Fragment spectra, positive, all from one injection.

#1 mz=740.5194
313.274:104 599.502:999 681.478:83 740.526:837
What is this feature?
Composition C41H75NO8P+; not identified further. Likely class: Glycerophospholipids. Observed at 386 s.
Peaks: 740.526 C41H75NO8P+ (precursor) | 599.502 C39H67O4+ | 313.274 C19H37O3+

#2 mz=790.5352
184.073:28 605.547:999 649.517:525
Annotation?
Fragments are those of a phosphatidylethanolamine. Mass fits PE 40:7, C45H76NO8P, as [M+H]+. Observed at 386 s.
Peaks: 605.547 C39H73O4+

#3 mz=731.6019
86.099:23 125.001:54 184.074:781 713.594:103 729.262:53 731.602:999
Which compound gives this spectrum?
Level 3: SM 36:1;O2 | C41H83N2O6P | [M+H]+. Observed at 388 s.
Peaks: 731.602 C41H84N2O6P+ (precursor) | 713.594 C41H82N2O5P+ | 184.074 C5H15NO4P+

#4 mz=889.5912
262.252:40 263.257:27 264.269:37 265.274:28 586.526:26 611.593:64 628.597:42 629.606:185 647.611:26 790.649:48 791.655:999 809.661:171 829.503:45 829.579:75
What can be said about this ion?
Unknown. Observed at 390 s.

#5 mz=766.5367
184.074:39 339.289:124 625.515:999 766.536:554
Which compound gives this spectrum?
Level 3: PE 38:5 | C43H76NO8P | [M+H]+. Observed at 391 s.
Peaks: 766.536 C43H77NO8P+ (precursor) | 339.289 C21H39O3+

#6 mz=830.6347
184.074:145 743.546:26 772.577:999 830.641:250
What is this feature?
No annotation. Observed at 392 s.

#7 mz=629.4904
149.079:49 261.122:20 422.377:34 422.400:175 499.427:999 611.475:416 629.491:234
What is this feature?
C35H69N2O5S+; most likely C35H68N2O5S as [M+H]+. No structure assigned. Observed at 396 s.
Ranked candidates for C35H68N2O5S [M+H]+: 11% CCCCCCCCCCCCCCCCCCCCCCCC(=O)SCCNC(=O)CCNC(=O)C(O)C(C)(C)CO (in silico) | 89% not listed
Peaks: 629.491 C35H69N2O5S+ (precursor) | 422.400 C27H52NO2+

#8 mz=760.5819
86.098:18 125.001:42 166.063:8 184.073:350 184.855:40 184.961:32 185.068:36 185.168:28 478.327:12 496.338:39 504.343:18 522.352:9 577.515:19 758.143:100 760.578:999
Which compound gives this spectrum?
Fragments are those of a phosphatidylcholine. Mass fits PC 34:1, C42H82NO8P, as [M+H]+. Observed at 397 s.
Peaks: 760.578 C42H83NO8P+ (precursor) | 504.343 C26H51NO6P+ | 496.338 C24H51NO7P+ | 185.068 C8H11NO4+• | 184.073 C5H15NO4P+ | 125.001 C2H6O4P+

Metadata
Sample origin: Mus musculus
Genotype: db/db diabetic
Method: positive ion mode
Material: Sciatic Nerve
Health: diabetic
Data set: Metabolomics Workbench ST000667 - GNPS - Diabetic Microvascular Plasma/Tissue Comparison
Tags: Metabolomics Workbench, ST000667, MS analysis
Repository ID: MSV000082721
